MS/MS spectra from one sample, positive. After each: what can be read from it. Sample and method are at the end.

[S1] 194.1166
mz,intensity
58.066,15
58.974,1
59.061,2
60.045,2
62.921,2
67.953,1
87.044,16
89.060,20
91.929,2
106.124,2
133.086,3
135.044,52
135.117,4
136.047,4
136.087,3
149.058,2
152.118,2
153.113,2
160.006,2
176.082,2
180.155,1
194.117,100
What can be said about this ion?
The ion is C11H16NO2+. tR 7.3 min.
Possible structures for C11H16NO2 [M]+ (probability): 0.35 (4-carboxyphenyl)methyl-trimethylazanium, C[N+](C)(C)Cc1ccc(C(=O)O)cc1; 0.65 none of these
Peak assignments: 58.066 C3H8N+ loss of C8H8O2; 87.044 C4H7O2+ loss of C7H9N; 135.044 C8H7O2+ loss of C3H9N; 135.117 C10H15+ loss of CHNO2; 194.117 C11H16NO2+ precursor

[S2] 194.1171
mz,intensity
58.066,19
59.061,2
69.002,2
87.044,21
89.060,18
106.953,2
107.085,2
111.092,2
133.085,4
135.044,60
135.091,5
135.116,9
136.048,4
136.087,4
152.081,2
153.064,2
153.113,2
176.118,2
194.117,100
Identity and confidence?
The ion is C11H16NO2+. tR 7.6 min.
Possible structures for C11H16NO2 [M]+ (probability): 0.35 (4-carboxyphenyl)methyl-trimethylazanium, C[N+](C)(C)Cc1ccc(C(=O)O)cc1; 0.65 none of these
Peak assignments: 58.066 C3H8N+ loss of C8H8O2; 87.044 C4H7O2+ loss of C7H9N; 135.044 C8H7O2+ loss of C3H9N; 135.116 C10H15+ loss of CHNO2; 194.117 C11H16NO2+ precursor

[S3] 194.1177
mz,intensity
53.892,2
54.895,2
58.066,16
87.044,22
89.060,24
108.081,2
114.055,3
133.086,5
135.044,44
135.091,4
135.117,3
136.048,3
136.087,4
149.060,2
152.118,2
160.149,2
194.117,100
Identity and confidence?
The ion is C11H16NO2+. tR 7.5 min.
Possible structures for C11H16NO2 [M]+ (probability): 0.35 (4-carboxyphenyl)methyl-trimethylazanium, C[N+](C)(C)Cc1ccc(C(=O)O)cc1; 0.65 none of these
Peak assignments: 58.066 C3H8N+ loss of C8H8O2; 87.044 C4H7O2+ loss of C7H9N; 108.081 C7H10N+ loss of C4H6O2; 114.055 C5H8NO2+ loss of C6H8; 135.044 C8H7O2+ loss of C3H9N; 135.117 C10H15+ loss of CHNO2; 149.060 C9H9O2+ loss of C2H7N; 194.117 C11H16NO2+ precursor

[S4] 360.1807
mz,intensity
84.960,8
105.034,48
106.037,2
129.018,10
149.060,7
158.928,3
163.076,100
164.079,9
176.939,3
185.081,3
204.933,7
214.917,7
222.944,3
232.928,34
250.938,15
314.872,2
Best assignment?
The ion is C20H26NO5+. tR 7.9 min.
Peak assignments: 105.034 C7H5O+; 129.018 C5H5O4+; 149.060 C9H9O2+; 163.076 C10H11O2+ loss of C10H15NO3

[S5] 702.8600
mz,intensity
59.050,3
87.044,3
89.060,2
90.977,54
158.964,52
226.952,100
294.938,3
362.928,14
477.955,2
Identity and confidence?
Unknown. tR 7.2 min.

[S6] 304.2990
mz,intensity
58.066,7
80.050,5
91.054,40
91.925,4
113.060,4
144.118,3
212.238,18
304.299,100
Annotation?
[M]+ of C21H38N: Benzododecinium, CCCCCCCCCCCC[N+](C)(C)Cc1ccccc1, or an isomer much like it. Class: Benzene and substituted derivatives. tR 7.6 min.
Possible structures for C21H38N [M]+ (probability): 0.47 Benzododecinium, CCCCCCCCCCCC[N+](C)(C)Cc1ccccc1; 0.53 none of these
Peak assignments: 58.066 C3H8N+; 80.050 C5H6N+; 91.054 C7H7+; 212.238 C14H30N+ loss of C7H8; 304.299 C21H38N+ precursor

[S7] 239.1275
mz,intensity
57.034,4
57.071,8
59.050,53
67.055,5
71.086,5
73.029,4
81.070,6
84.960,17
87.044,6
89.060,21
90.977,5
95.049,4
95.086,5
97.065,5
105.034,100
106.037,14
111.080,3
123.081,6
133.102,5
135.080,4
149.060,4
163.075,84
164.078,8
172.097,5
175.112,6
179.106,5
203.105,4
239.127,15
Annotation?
C13H19O4+; most likely C13H18O4 as [M+H]+. No structure assigned. Class: Benzene and substituted derivatives. tR 8.1 min.
Possible structures for C13H18O4 [M+H]+ (probability): 0.10 1-(2-hydroxypropoxy)propan-2-yl benzoate, CC(O)COCC(C)OC(=O)c1ccccc1; 0.90 none of these
Peak assignments: 57.071 C4H9+ loss of C9H10O4; 59.050 C3H7O+ loss of C10H12O3; 67.055 C5H7+ loss of C8H12O4; 71.086 C5H11+ loss of C8H8O4; 81.070 C6H9+ loss of C7H10O4; 87.044 C4H7O2+ loss of C9H12O2; 89.060 C4H9O2+ loss of C9H10O2; 95.086 C7H11+ loss of C6H8O4; 97.065 C6H9O+ loss of C7H10O3; 105.034 C7H5O+ loss of C6H14O3; 123.081 C8H11O+ loss of C5H8O3; 133.102 C10H13+ loss of C3H6O4; 135.080 C9H11O+ loss of C4H8O3; 149.060 C9H9O2+ loss of C4H10O2; 163.075 C10H11O2+ loss of C3H8O2; 175.112 C12H15O+ loss of CH2O2 + H2O; 179.106 C11H15O2+ loss of C2H4O2; 239.127 C13H19O4+ precursor

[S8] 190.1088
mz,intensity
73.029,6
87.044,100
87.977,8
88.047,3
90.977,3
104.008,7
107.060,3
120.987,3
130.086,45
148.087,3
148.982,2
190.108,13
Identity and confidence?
The ion is C8H16NO4+. Class: Carboxylic acids and derivatives. tR 7.3 min.
Peak assignments: 73.029 C3H5O2+ loss of C5H11NO2; 87.044 C4H7O2+ loss of C4H9NO2; 130.086 C6H12NO2+ loss of C2H4O2; 190.108 C8H16NO4+ precursor

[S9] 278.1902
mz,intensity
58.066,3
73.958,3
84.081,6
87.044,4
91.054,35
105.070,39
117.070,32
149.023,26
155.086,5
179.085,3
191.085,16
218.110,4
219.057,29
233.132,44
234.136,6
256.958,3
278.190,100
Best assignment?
The ion is C20H24N+. Class: Dibenzocycloheptenes. tR 7.4 min.
Peak assignments: 58.066 C3H8N+; 84.081 C5H10N+ loss of C15H14; 91.054 C7H7+ loss of C13H17N; 105.070 C8H9+ loss of C12H15N; 117.070 C9H9+ loss of C11H15N; 155.086 C12H11+ loss of C8H13N; 179.085 C14H11+ loss of C6H13N; 191.085 C15H11+ loss of C5H13N; 218.110 C17H14+•; 233.132 C18H17+ loss of C2H7N; 278.190 C20H24N+ precursor

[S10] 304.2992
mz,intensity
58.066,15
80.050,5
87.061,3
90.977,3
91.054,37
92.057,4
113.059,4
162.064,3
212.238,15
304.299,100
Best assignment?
[M]+ of C21H38N: Benzododecinium, CCCCCCCCCCCC[N+](C)(C)Cc1ccccc1, or an isomer much like it. Class: Benzene and substituted derivatives. tR 7.4 min.
Possible structures for C21H38N [M]+ (probability): 0.97 Benzododecinium, CCCCCCCCCCCC[N+](C)(C)Cc1ccccc1; 0.03 none of these
Peak assignments: 58.066 C3H8N+; 80.050 C5H6N+; 91.054 C7H7+; 212.238 C14H30N+ loss of C7H8; 304.299 C21H38N+ precursor

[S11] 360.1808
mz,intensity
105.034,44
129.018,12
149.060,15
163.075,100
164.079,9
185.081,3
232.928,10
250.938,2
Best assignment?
C20H26NO5+; most likely C20H22O5 as [M+NH4]+. No structure assigned. Class: Benzene and substituted derivatives. tR 8.1 min.
Possible structures for C20H22O5 [M+NH4]+ (probability): 0.30 Di(propylene glycol) dibenzoate, CC(COCC(C)OC(=O)c1ccccc1)OC(=O)c1ccccc1; 0.14 2-(2-benzoyloxypropoxy)propyl benzoate, CC(COC(=O)c1ccccc1)OCC(C)OC(=O)c1ccccc1; 0.08 3-(3-benzoyloxypropoxy)propyl benzoate, O=C(OCCCOCCCOC(=O)c1ccccc1)c1ccccc1; 0.07 2-(1-benzoyloxypropan-2-yloxy)propyl benzoate, CC(COC(=O)c1ccccc1)OC(C)COC(=O)c1ccccc1; 0.41 none of these
Peak assignments: 105.034 C7H5O+; 129.018 C5H5O4+; 149.060 C9H9O2+; 163.075 C10H11O2+ loss of C10H15NO3

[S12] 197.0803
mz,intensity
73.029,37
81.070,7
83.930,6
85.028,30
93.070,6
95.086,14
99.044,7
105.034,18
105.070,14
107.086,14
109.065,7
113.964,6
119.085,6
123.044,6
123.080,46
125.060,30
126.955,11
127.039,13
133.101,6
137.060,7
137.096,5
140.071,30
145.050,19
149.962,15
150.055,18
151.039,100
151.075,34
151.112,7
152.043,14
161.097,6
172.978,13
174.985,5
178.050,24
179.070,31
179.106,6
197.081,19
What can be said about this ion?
Level 4: C10H12O4 | [M+H]+. tR 8.2 min.
Peak assignments: 73.029 C3H5O2+ loss of C7H8O2; 81.070 C6H9+ loss of C4H4O4; 85.028 C4H5O2+ loss of C6H8O2; 93.070 C7H9+ loss of C3H4O4; 95.086 C7H11+ loss of C3H2O4; 99.044 C5H7O2+ loss of C5H6O2; 105.034 C7H5O+ loss of C3H8O3; 105.070 C8H9+ loss of C2H4O4; 107.086 C8H11+ loss of C2H2O4; 109.065 C7H9O+ loss of C3H4O3; 119.085 C9H11+ loss of CH2O4; 123.044 C7H7O2+ loss of C3H6O2; 123.080 C8H11O+ loss of C2H2O3; 125.060 C7H9O2+ loss of C3H4O2; 127.039 C6H7O3+ loss of C4H6O; 137.060 C8H9O2+ loss of C2H4O2; 145.050 C6H9O4+ loss of C4H4; 151.039 C8H7O3+ loss of C2H6O; 151.075 C9H11O2+ loss of CH2O2; 179.070 C10H11O3+ loss of H2O; 197.081 C10H13O4+ precursor

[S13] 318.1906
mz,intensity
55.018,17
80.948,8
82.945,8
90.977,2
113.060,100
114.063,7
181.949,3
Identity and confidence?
C15H28NO6+; most likely C15H24O6 as [M+NH4]+. No structure assigned. tR 7.6 min.
Possible structures for C15H24O6 [M+NH4]+ (probability): 0.40 2-[2-(2-prop-2-enoyloxypropoxy)propoxy]propyl prop-2-enoate, C=CC(=O)OCC(C)OCC(C)OCC(C)OC(=O)C=C; 0.13 C=CC(=O)OCC(C)OCC(C)OC(C)COC(=O)C=C; 0.08 C=CC(=O)OC(C)COCC(C)OCC(C)OC(=O)C=C; 0.03 C=CC(=O)OCC(C)OC(C)COCC(C)OC(=O)C=C; 0.03 3-[3-(3-prop-2-enoyloxypropoxy)propoxy]propyl prop-2-enoate, C=CC(=O)OCCCOCCCOCCCOC(=O)C=C; 0.33 none of these
Peak assignments: 55.018 C3H3O+; 113.060 C6H9O2+

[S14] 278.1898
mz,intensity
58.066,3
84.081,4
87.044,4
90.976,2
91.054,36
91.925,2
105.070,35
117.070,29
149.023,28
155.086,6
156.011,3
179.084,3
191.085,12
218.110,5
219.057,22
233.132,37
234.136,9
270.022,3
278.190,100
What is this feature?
The ion is C20H24N+. Class: Dibenzocycloheptenes. tR 7.3 min.
Peak assignments: 58.066 C3H8N+; 84.081 C5H10N+ loss of C15H14; 91.054 C7H7+ loss of C13H17N; 105.070 C8H9+ loss of C12H15N; 117.070 C9H9+ loss of C11H15N; 155.086 C12H11+ loss of C8H13N; 191.085 C15H11+ loss of C5H13N; 218.110 C17H14+•; 233.132 C18H17+ loss of C2H7N; 278.190 C20H24N+ precursor

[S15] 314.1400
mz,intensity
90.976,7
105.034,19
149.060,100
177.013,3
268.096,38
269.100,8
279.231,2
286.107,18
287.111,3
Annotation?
The ion is C18H20NO4+. Class: Coumarins and derivatives. tR 7.4 min.
Peak assignments: 105.034 C7H5O+; 149.060 C9H9O2+ loss of C9H11NO2; 268.096 C16H14NO3+ loss of C2H6O; 286.107 C16H16NO4+ loss of C2H4

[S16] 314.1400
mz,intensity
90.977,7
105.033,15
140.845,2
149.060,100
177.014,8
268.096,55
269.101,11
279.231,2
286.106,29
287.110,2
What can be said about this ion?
The ion is C18H20NO4+. Class: Coumarins and derivatives. tR 7.0 min.
Peak assignments: 105.033 C7H5O+; 149.060 C9H9O2+ loss of C9H11NO2; 268.096 C16H14NO3+ loss of C2H6O; 286.106 C16H16NO4+ loss of C2H4

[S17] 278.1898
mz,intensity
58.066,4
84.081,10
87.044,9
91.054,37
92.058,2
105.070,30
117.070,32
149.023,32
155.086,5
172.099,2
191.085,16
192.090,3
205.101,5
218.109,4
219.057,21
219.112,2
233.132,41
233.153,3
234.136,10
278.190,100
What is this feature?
The ion is C20H24N+. Class: Dibenzocycloheptenes. tR 7.1 min.
Peak assignments: 58.066 C3H8N+; 84.081 C5H10N+ loss of C15H14; 91.054 C7H7+ loss of C13H17N; 105.070 C8H9+ loss of C12H15N; 117.070 C9H9+ loss of C11H15N; 155.086 C12H11+ loss of C8H13N; 191.085 C15H11+ loss of C5H13N; 205.101 C16H13+ loss of C4H11N; 218.109 C17H14+•; 233.132 C18H17+ loss of C2H7N; 278.190 C20H24N+ precursor

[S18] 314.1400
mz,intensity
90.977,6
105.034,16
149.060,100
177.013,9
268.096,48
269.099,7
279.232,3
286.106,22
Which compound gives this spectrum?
The ion is C18H20NO4+. Class: Coumarins and derivatives. tR 7.2 min.
Peak assignments: 105.034 C7H5O+; 149.060 C9H9O2+ loss of C9H11NO2; 268.096 C16H14NO3+ loss of C2H6O; 286.106 C16H16NO4+ loss of C2H4

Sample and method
Organism or sample type: Homo sapiens
Instrument: Q Exactive
Study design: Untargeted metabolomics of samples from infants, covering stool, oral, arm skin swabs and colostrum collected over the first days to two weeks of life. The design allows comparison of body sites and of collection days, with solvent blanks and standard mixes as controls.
Run details: method: C18 reverse phase, positive ESI, Q Exactive; extract: ethanol-water (9:1); run type: standard
